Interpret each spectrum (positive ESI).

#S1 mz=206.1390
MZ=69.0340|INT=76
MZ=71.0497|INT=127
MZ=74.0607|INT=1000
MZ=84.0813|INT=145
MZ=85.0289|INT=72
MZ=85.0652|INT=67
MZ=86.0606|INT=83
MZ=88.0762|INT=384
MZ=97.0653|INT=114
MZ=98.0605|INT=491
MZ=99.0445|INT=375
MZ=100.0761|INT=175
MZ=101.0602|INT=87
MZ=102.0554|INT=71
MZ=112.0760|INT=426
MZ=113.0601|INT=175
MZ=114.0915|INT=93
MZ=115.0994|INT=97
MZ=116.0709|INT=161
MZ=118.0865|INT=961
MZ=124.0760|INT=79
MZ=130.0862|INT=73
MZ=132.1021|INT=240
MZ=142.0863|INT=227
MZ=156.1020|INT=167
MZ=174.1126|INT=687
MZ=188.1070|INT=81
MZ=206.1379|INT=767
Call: Ion formula C9H20NO4+; adduct and structure open. Confidence 1.00. RT = 0.8 min.
Annotated peaks: 69.0340 C4H5O+ | 71.0497 C4H7O+ | 74.0607 C3H8NO+ | 84.0813 C5H10N+ | 85.0289 C4H5O2+ | 85.0652 C5H9O+ | 86.0606 C4H8NO+ | 88.0762 C4H10NO+ | 97.0653 C6H9O+ | 98.0605 C5H8NO+ | 99.0445 C5H7O2+ | 100.0761 C5H10NO+ | 101.0602 C5H9O2+ | 102.0554 C4H8NO2+ | 112.0760 C6H10NO+ (loss of C3H10O3) | 113.0601 C6H9O2+ (loss of C3H11NO2) | 114.0915 C6H12NO+ (loss of C3H8O3) | 116.0709 C5H10NO2+ (loss of C4H10O2) | 118.0865 C5H12NO2+ (loss of C4H8O2) | 124.0760 C7H10NO+ (loss of C2H10O3) | 130.0862 C6H12NO2+ (loss of C3H8O2) | 132.1021 C6H14NO2+ (loss of C3H6O2) | 142.0863 C7H12NO2+ (loss of C2H8O2) | 156.1020 C8H14NO2+ (loss of CH6O2) | 174.1126 C8H16NO3+ (loss of CH4O) | 206.1379 precursor

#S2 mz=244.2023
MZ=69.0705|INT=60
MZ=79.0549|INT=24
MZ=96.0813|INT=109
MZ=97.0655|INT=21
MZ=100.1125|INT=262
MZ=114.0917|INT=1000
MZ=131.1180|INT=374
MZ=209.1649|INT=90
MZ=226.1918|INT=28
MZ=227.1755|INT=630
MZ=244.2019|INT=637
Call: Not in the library, but it fragments like N8-Acetylspermidine (CC(O)=NCCCCNCCCN) offset by +56.0262 = +C3H4O. That gives C12H25N3O2 ([M+H]+). Treat the relationship as a lead only. RT = 0.9 min.
Annotated peaks: 114.0917 C6H12NO+ | 131.1180 C6H15N2O+ | 226.1918 C12H24N3O+ (loss of H2O) | 227.1755 C12H23N2O2+ (loss of NH3) | 244.2019 precursor

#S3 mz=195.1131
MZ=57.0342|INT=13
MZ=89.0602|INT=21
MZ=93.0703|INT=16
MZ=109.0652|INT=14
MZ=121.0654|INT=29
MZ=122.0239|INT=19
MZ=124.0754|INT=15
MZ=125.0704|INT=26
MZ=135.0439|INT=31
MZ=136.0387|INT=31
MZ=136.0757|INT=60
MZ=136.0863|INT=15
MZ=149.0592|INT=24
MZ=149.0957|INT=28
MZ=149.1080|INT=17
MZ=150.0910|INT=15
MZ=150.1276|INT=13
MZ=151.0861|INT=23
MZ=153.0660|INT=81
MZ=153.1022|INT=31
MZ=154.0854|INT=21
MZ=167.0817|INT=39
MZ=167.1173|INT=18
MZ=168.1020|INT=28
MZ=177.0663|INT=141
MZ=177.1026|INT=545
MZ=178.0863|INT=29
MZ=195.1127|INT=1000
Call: Ion formula C10H15N2O2+; adduct and structure open. Confidence 1.00. RT = 0.9 min.
Candidates for C10H14N2O2 [M+H]+, with the chance of each: Laccarin, CC(O)=C1C(O)=NC2C1=NCCC2C 11% | other 89%
Annotated peaks: 121.0654 C8H9O+ (loss of C2H6N2O) | 125.0704 C6H9N2O+ (loss of C4H6O) | 135.0439 C8H7O2+ (loss of C2H8N2) | 136.0757 C8H10NO+ (loss of C2H5NO) | 153.0660 C7H9N2O2+ (loss of C3H6) | 153.1022 C8H13N2O+ (loss of C2H2O) | 167.0817 C8H11N2O2+ (loss of C2H4) | 168.1020 C9H14NO2+ (loss of HCN) | 177.1026 C10H13N2O+ (loss of H2O) | 178.0863 C10H12NO2+ (loss of NH3) | 195.1127 precursor

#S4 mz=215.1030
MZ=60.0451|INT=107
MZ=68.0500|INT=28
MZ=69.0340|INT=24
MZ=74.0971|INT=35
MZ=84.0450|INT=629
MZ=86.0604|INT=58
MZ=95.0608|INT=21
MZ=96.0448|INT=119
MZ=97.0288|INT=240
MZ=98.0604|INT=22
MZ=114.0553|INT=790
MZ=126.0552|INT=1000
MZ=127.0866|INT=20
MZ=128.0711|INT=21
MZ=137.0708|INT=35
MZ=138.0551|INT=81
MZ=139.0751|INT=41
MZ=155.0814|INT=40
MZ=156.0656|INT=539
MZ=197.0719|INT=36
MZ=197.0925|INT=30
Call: Ion formula C9H15N2O4+; adduct and structure open. Confidence 0.99. RT = 0.9 min.
Annotated peaks: 60.0451 C2H6NO+ | 84.0450 C4H6NO+ | 86.0604 C4H8NO+ | 96.0448 C5H6NO+ | 97.0288 C5H5O2+ | 114.0553 C5H8NO2+ | 126.0552 C6H8NO2+ (loss of C3H7NO2) | 138.0551 C7H8NO2+ (loss of C2H7NO2) | 139.0751 C8H11O2+ (loss of CH4N2O2) | 156.0656 C7H10NO3+ (loss of C2H5NO)

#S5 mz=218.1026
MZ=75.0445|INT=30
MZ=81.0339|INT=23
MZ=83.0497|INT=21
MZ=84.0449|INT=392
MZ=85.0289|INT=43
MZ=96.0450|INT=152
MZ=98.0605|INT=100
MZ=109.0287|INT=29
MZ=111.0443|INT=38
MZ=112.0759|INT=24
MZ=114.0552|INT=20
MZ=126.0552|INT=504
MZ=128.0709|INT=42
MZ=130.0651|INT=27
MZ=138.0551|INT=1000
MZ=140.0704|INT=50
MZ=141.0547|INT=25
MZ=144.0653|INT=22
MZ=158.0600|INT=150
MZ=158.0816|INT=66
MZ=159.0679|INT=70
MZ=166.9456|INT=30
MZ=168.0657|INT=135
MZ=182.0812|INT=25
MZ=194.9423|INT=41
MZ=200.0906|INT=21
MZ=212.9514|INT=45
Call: Ion formula C9H16NO5+; adduct and structure open. Confidence 1.00. RT = 1.0 min.
Annotated peaks: 84.0449 C4H6NO+ | 85.0289 C4H5O2+ | 96.0450 C5H6NO+ | 98.0605 C5H8NO+ | 126.0552 C6H8NO2+ (loss of C3H8O3) | 128.0709 C6H10NO2+ (loss of C3H6O3) | 138.0551 C7H8NO2+ (loss of C2H8O3) | 140.0704 C7H10NO2+ (loss of C2H6O3) | 158.0816 C7H12NO3+ (loss of C2H4O2) | 168.0657 C8H10NO3+ (loss of CH6O2)

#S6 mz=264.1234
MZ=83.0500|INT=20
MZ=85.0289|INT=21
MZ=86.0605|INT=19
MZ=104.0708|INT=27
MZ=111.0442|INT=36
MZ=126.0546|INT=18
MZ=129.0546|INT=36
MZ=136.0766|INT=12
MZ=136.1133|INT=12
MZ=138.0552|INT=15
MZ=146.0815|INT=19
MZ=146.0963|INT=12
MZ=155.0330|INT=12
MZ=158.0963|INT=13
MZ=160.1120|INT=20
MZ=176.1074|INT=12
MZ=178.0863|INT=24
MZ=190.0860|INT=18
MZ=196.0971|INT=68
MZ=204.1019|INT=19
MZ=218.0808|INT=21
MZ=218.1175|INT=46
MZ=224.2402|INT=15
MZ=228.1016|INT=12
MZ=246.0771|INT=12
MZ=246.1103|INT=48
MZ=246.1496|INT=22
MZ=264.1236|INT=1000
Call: Ion formula C14H18NO4+; adduct and structure open. Confidence 0.99. RT = 1.0 min.
Candidates for C14H17NO4 [M+H]+, with the chance of each: 5-oxo-2-[(2-phenylacetyl)amino]hexanoic acid, CC(=O)CCC(NC(=O)Cc1ccccc1)C(=O)O 15% | O=C(Cc1ccccc1)NC1COC2C(O)COC12 (in silico) 13% | other 72%
Annotated peaks: 83.0500 C5H7O+ | 85.0289 C4H5O2+ | 86.0605 C4H8NO+ | 104.0708 C4H10NO2+ | 111.0442 C6H7O2+ | 126.0546 C6H8NO2+ | 129.0546 C6H9O3+ | 136.0766 C8H10NO+ | 136.1133 C9H14N+ | 138.0552 C7H8NO2+ | 146.0815 C6H12NO3+ | 146.0963 C10H12N+ | 158.0963 C11H12N+ | 160.1120 C11H14N+ | 176.1074 C11H14NO+ (loss of C3H4O3) | 178.0863 C10H12NO2+ (loss of C4H6O2) | 190.0860 C11H12NO2+ (loss of C3H6O2) | 196.0971 C10H14NO3+ (loss of C4H4O) | 204.1019 C12H14NO2+ (loss of C2H4O2) | 218.1175 C13H16NO2+ (loss of CH2O2) | 264.1236 precursor

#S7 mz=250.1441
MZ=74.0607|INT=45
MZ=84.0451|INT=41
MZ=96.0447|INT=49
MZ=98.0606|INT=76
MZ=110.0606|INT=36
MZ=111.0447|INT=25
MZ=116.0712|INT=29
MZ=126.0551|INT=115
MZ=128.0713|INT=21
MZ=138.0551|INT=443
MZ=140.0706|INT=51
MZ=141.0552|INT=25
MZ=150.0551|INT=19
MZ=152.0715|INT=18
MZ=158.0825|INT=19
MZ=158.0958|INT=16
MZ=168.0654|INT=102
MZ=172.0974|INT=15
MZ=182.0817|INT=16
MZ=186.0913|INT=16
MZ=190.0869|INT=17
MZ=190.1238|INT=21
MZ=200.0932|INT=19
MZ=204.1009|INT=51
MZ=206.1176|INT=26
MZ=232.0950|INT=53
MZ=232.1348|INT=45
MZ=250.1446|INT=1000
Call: Ion formula C14H20NO3+; adduct and structure open. Confidence 0.99. RT = 1.0 min.
Annotated peaks: 74.0607 C3H8NO+ | 84.0451 C4H6NO+ | 96.0447 C5H6NO+ | 98.0606 C5H8NO+ | 110.0606 C6H8NO+ | 111.0447 C6H7O2+ | 116.0712 C5H10NO2+ | 126.0551 C6H8NO2+ | 128.0713 C6H10NO2+ | 138.0551 C7H8NO2+ | 140.0706 C7H10NO2+ | 141.0552 C7H9O3+ | 150.0551 C8H8NO2+ | 152.0715 C8H10NO2+ (loss of C6H10O) | 158.0825 C7H12NO3+ (loss of C7H8) | 168.0654 C8H10NO3+ (loss of C6H10) | 190.1238 C12H16NO+ (loss of C2H4O2) | 206.1176 C12H16NO2+ (loss of C2H4O) | 232.1348 C14H18NO2+ (loss of H2O) | 250.1446 precursor

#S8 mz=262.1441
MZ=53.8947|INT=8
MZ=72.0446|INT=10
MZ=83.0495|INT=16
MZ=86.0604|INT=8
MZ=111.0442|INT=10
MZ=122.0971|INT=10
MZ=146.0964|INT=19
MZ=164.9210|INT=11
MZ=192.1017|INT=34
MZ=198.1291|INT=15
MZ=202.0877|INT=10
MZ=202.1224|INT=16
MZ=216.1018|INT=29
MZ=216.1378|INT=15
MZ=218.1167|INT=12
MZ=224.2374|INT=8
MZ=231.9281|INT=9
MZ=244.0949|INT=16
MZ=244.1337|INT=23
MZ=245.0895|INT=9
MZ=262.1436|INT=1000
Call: Ion formula C15H20NO3+; adduct and structure open. Confidence 1.00. RT = 1.0 min.
Annotated peaks: 72.0446 C3H6NO+ | 83.0495 C5H7O+ | 86.0604 C4H8NO+ | 111.0442 C6H7O2+ | 122.0971 C8H12N+ | 146.0964 C10H12N+ | 192.1017 C11H14NO2+ (loss of C4H6O) | 198.1291 C14H16N+ (loss of CH2O2 + H2O) | 202.0877 C12H12NO2+ (loss of C3H8O) | 202.1224 C13H16NO+ (loss of C2H4O2) | 216.1018 C13H14NO2+ (loss of C2H6O) | 244.1337 C15H18NO2+ (loss of H2O) | 262.1436 precursor

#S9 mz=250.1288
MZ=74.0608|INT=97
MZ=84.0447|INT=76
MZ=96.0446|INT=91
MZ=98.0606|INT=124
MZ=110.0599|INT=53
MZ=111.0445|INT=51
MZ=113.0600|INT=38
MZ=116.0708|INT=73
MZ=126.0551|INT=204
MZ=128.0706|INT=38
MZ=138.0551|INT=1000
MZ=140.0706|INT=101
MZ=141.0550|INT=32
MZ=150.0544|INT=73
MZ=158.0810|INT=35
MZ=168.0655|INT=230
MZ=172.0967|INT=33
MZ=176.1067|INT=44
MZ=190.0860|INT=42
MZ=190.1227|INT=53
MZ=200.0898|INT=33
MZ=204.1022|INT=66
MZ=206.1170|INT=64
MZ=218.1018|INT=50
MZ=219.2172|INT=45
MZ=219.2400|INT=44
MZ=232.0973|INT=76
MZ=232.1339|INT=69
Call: Ion C10H20NO6+, likely [M+H]+ of C10H19NO6; structure open. Likely class: Organooxygen compounds. Confidence 0.93. RT = 1.0 min.
Annotated peaks: 74.0608 C3H8NO+ | 84.0447 C4H6NO+ | 96.0446 C5H6NO+ | 98.0606 C5H8NO+ | 110.0599 C6H8NO+ | 111.0445 C6H7O2+ | 116.0708 C5H10NO2+ | 126.0551 C6H8NO2+ | 138.0551 C7H8NO2+ | 140.0706 C7H10NO2+ | 168.0655 C8H10NO3+ (loss of C2H10O3)

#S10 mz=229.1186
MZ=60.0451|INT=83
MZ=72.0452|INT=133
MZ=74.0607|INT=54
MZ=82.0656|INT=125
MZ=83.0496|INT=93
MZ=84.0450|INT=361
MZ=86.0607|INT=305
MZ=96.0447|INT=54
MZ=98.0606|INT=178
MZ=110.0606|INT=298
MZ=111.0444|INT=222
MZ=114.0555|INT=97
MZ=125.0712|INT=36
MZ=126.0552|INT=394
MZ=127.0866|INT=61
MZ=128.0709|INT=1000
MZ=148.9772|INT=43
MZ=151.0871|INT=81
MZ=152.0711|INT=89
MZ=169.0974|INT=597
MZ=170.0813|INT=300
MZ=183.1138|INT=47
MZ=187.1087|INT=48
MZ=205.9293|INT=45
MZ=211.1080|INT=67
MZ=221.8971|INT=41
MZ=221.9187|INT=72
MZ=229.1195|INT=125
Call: Ion formula C10H17N2O4+; adduct and structure open. Confidence 1.00. RT = 1.0 min.
Candidates for C10H18N2O5 [M+H-H2O]+, with the chance of each: CC(=O)NC1C(O)OC(C)C(O)C1NC(C)=O 7% | 2,4-diacetamido-2,4,6-trideoxy-altrose, CC(=O)NC1C(C)OC(O)C(NC(C)=O)C1O 5% | other 88%
Annotated peaks: 60.0451 C2H6NO+ | 72.0452 C3H6NO+ | 74.0607 C3H8NO+ | 82.0656 C5H8N+ | 83.0496 C5H7O+ | 84.0450 C4H6NO+ | 86.0607 C4H8NO+ | 96.0447 C5H6NO+ | 98.0606 C5H8NO+ | 110.0606 C6H8NO+ | 111.0444 C6H7O2+ | 114.0555 C5H8NO2+ | 126.0552 C6H8NO2+ | 127.0866 C6H11N2O+ | 128.0709 C6H10NO2+ | 151.0871 C8H11N2O+ (loss of C2H6O3) | 152.0711 C8H10NO2+ (loss of C2H7NO2) | 169.0974 C8H13N2O2+ (loss of C2H4O2) | 170.0813 C8H12NO3+ (loss of C2H5NO) | 183.1138 C9H15N2O2+ (loss of CH2O2) | 187.1087 C8H15N2O3+ (loss of C2H2O) | 211.1080 C10H15N2O3+ (loss of H2O) | 229.1195 precursor

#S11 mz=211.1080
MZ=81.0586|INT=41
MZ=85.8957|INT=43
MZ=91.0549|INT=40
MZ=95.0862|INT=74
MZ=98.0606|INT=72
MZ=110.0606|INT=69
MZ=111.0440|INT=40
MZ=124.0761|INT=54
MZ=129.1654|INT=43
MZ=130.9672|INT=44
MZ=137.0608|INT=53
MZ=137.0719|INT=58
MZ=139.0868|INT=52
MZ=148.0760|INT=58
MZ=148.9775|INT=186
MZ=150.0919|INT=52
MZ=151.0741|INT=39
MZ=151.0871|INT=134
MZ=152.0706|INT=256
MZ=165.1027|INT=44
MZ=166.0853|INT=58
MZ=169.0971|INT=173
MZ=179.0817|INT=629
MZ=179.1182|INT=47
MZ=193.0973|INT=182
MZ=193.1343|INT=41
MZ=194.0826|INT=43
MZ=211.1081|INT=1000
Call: Ion formula C10H15N2O3+; adduct and structure open. Confidence 0.98. RT = 1.0 min.
Annotated peaks: 91.0549 C7H7+ | 95.0862 C7H11+ | 98.0606 C5H8NO+ | 110.0606 C6H8NO+ | 111.0440 C6H7O2+ | 124.0761 C7H10NO+ (loss of C3H5NO2) | 137.0608 C8H9O2+ (loss of C2H6N2O) | 137.0719 C7H9N2O+ (loss of C3H6O2) | 139.0868 C7H11N2O+ (loss of C3H4O2) | 148.0760 C9H10NO+ (loss of CH5NO2) | 150.0919 C9H12NO+ (loss of CH3NO2) | 151.0871 C8H11N2O+ (loss of C2H4O2) | 152.0706 C8H10NO2+ (loss of C2H5NO) | 165.1027 C9H13N2O+ (loss of CH2O2) | 169.0971 C8H13N2O2+ (loss of C2H2O) | 179.0817 C9H11N2O2+ (loss of CH4O) | 193.0973 C10H13N2O2+ (loss of H2O) | 194.0826 C10H12NO3+ (loss of NH3) | 211.1081 precursor

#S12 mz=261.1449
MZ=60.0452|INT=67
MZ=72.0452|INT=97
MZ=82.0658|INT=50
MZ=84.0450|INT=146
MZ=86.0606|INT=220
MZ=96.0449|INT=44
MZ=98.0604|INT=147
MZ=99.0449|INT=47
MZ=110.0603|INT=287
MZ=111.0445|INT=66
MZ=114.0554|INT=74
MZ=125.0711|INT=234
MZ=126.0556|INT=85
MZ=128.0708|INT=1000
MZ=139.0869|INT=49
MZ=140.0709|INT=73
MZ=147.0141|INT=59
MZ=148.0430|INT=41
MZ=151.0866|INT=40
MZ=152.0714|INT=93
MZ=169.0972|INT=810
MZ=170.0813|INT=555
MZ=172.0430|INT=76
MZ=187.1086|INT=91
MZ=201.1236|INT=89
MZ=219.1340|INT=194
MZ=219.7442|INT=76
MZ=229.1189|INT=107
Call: Ion C11H21N2O5+, likely [M+H]+ of C11H20N2O5; structure open. Confidence 0.96. RT = 1.0 min.
Annotated peaks: 60.0452 C2H6NO+ | 72.0452 C3H6NO+ | 82.0658 C5H8N+ | 84.0450 C4H6NO+ | 86.0606 C4H8NO+ | 96.0449 C5H6NO+ | 98.0604 C5H8NO+ | 99.0449 C5H7O2+ | 110.0603 C6H8NO+ | 111.0445 C6H7O2+ | 114.0554 C5H8NO2+ | 125.0711 C6H9N2O+ | 126.0556 C6H8NO2+ | 128.0708 C6H10NO2+ | 139.0869 C7H11N2O+ | 140.0709 C7H10NO2+ | 151.0866 C8H11N2O+ | 152.0714 C8H10NO2+ | 169.0972 C8H13N2O2+ (loss of C3H8O3) | 170.0813 C8H12NO3+ (loss of C3H9NO2) | 187.1086 C8H15N2O3+ (loss of C3H6O2) | 201.1236 C9H17N2O3+ (loss of C2H4O2) | 219.1340 C9H19N2O4+ (loss of C2H2O) | 229.1189 C10H17N2O4+ (loss of CH4O)

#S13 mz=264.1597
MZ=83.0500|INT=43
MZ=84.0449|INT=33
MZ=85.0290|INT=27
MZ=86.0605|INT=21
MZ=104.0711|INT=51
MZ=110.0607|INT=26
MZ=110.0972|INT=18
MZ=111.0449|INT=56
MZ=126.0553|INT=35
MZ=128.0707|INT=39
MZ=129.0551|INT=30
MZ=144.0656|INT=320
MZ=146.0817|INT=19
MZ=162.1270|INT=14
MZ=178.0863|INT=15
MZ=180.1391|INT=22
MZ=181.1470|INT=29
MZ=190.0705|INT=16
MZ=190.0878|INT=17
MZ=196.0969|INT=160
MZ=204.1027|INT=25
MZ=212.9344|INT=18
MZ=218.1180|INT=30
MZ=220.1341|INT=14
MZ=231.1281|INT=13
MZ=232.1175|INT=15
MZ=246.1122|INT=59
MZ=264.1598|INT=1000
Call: Ion formula C15H22NO3+; adduct and structure open. Confidence 0.95. RT = 1.1 min.
Annotated peaks: 83.0500 C5H7O+ | 84.0449 C4H6NO+ | 85.0290 C4H5O2+ | 86.0605 C4H8NO+ | 104.0711 C4H10NO2+ | 110.0607 C6H8NO+ | 110.0972 C7H12N+ | 111.0449 C6H7O2+ | 126.0553 C6H8NO2+ | 128.0707 C6H10NO2+ | 129.0551 C6H9O3+ | 144.0656 C6H10NO3+ | 146.0817 C6H12NO3+ | 178.0863 C10H12NO2+ (loss of C5H10O) | 180.1391 C11H18NO+ (loss of C4H4O2) | 190.0878 C11H12NO2+ (loss of C4H10O) | 196.0969 C10H14NO3+ (loss of C5H8) | 204.1027 C12H14NO2+ (loss of C3H8O) | 218.1180 C13H16NO2+ (loss of C2H6O) | 220.1341 C13H18NO2+ (loss of C2H4O) | 264.1598 precursor

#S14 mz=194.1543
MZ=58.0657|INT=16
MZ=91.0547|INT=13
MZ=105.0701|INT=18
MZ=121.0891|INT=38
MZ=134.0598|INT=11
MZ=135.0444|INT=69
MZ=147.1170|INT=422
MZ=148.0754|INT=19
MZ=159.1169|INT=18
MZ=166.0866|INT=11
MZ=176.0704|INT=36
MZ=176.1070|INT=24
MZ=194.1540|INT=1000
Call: Ion formula C12H20NO+; adduct and structure open. Confidence 0.91. RT = 1.1 min.
Annotated peaks: 105.0701 C8H9+ (loss of C4H11NO) | 147.1170 C11H15+ (loss of CH5NO) | 159.1169 C12H15+ (loss of H2O + NH3) | 194.1540 precursor

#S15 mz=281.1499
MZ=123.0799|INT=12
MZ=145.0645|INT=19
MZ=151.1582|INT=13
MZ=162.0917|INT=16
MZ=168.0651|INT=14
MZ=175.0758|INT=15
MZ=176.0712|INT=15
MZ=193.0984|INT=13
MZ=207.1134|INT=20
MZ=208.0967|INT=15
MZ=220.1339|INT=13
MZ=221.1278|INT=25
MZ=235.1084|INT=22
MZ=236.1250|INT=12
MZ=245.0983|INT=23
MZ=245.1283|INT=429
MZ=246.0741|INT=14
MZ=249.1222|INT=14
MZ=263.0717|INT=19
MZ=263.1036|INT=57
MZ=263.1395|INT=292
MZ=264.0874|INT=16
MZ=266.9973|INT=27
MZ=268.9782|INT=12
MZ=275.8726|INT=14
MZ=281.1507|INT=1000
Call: Ion formula C14H21N2O4+; adduct and structure open. Confidence 0.99. RT = 1.1 min.
Candidates for C14H20N2O4 [M+H]+, with the chance of each: NCCCC(NC(Cc1ccccc1)C(=O)O)C(=O)O 16% | 2,5-bis(propylamino)terephthalic acid, CCCNc1cc(C(=O)O)c(NCCC)cc1C(=O)O 9% | other 75%
Annotated peaks: 145.0645 C10H9O+ | 207.1134 C11H15N2O2+ (loss of C3H6O2) | 235.1084 C12H15N2O3+ (loss of C2H6O) | 245.1283 C14H17N2O2+ (loss of 2 H2O) | 263.1395 C14H19N2O3+ (loss of H2O) | 281.1507 precursor

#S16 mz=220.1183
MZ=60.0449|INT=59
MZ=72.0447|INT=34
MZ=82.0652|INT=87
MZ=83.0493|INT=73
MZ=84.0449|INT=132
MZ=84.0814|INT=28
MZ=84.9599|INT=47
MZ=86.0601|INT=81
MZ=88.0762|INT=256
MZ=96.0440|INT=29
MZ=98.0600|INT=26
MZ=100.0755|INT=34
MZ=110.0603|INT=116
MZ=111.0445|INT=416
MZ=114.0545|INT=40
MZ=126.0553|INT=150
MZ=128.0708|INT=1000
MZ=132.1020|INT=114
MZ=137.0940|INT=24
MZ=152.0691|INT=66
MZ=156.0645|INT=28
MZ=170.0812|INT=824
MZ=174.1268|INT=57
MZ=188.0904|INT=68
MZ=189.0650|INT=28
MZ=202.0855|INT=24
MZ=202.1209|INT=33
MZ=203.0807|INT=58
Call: Ion C9H18NO5+, likely [M+H]+ of C9H17NO5; structure open. Likely class: Organooxygen compounds. Confidence 0.97. RT = 1.2 min.
Annotated peaks: 60.0449 C2H6NO+ | 82.0652 C5H8N+ | 83.0493 C5H7O+ | 84.0449 C4H6NO+ | 86.0601 C4H8NO+ | 88.0762 C4H10NO+ | 110.0603 C6H8NO+ | 111.0445 C6H7O2+ | 126.0553 C6H8NO2+ (loss of C3H10O3) | 128.0708 C6H10NO2+ (loss of C3H8O3) | 132.1020 C6H14NO2+ (loss of C3H4O3) | 170.0812 C8H12NO3+ (loss of CH6O2)

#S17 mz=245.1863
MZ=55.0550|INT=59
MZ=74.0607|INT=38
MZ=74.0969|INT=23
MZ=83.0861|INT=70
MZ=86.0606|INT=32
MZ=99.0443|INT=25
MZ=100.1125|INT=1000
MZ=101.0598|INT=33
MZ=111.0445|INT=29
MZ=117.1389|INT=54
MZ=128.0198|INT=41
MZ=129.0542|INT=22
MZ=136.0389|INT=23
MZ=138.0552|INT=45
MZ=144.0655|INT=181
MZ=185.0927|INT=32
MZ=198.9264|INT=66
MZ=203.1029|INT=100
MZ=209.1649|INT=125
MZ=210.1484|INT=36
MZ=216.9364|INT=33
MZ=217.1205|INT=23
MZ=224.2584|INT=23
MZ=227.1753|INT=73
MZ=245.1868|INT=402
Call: Ion C12H25N2O3+, likely [M+H]+ of C12H24N2O3; structure open. Confidence 0.95. RT = 1.2 min.
Candidates for C12H24N2O3 [M+H]+, with the chance of each: 6-(6-aminohexylamino)-6-oxohexanoic acid, NCCCCCCNC(=O)CCCCC(=O)O (in silico) 19% | other 81%
Annotated peaks: 55.0550 C4H7+ | 83.0861 C6H11+ | 100.1125 C6H14N+ | 117.1389 C6H17N2+ | 144.0655 C6H10NO3+ | 209.1649 C12H21N2O+ (loss of 2 H2O) | 227.1753 C12H23N2O2+ (loss of H2O) | 245.1868 precursor

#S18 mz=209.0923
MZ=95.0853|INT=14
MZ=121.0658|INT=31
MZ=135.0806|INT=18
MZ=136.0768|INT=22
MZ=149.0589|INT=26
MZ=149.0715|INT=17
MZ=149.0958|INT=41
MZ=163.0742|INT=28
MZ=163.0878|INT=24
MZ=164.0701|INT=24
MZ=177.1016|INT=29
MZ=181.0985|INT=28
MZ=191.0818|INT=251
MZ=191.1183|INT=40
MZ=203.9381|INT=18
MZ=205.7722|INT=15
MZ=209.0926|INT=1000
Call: Ion formula C10H13N2O3+; adduct and structure open. Confidence 1.00. RT = 1.3 min.
Candidates for C10H12N2O3 [M+H]+, with the chance of each: Allobarbital, C=CCC1(CC=C)C(=O)NC(=O)NC1=O 36% | other 64%
Annotated peaks: 95.0853 C7H11+ | 121.0658 C8H9O+ (loss of C2H4N2O2) | 135.0806 C9H11O+ (loss of CH2N2O2) | 136.0768 C8H10NO+ (loss of C2H3NO2) | 149.0715 C8H9N2O+ (loss of C2H4O2) | 163.0878 C9H11N2O+ (loss of CH2O2) | 181.0985 C9H13N2O2+ (loss of CO) | 191.0818 C10H11N2O2+ (loss of H2O) | 209.0926 precursor

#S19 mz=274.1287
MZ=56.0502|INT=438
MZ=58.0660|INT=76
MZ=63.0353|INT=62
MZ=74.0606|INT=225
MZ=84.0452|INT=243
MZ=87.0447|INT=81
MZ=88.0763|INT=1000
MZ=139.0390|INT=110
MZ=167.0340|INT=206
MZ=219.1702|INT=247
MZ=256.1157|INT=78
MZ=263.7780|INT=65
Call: Ion formula C12H20NO6+; adduct and structure open. Confidence 0.99. RT = 1.3 min.
Annotated peaks: 56.0502 C3H6N+ | 58.0660 C3H8N+ | 74.0606 C3H8NO+ | 84.0452 C4H6NO+ | 87.0447 C4H7O2+ | 88.0763 C4H10NO+ | 139.0390 C7H7O3+

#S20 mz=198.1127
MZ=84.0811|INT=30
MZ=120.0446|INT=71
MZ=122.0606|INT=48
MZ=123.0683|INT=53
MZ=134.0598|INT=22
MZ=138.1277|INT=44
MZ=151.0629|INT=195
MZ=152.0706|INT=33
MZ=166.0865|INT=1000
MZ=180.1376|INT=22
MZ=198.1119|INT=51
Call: Ion C10H16NO3+, likely [M+H]+ of C10H15NO3; structure open. Confidence 0.97. RT = 1.3 min.
Annotated peaks: 120.0446 C7H6NO+ (loss of C3H10O2) | 122.0606 C7H8NO+ (loss of C3H8O2) | 151.0629 C8H9NO2+• | 166.0865 C9H12NO2+ (loss of CH4O) | 198.1119 precursor

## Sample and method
Source given for the study: environmental samples
Acquired on: Q Exactive HF
Preparation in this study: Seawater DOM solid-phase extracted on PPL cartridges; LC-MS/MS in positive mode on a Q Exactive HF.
Sample: setting: incubation experiment E2; extract: PPL solid-phase extraction; material: seawater dissolved organic matter; method: LC-MS/MS positive mode, Q Exactive HF
Project: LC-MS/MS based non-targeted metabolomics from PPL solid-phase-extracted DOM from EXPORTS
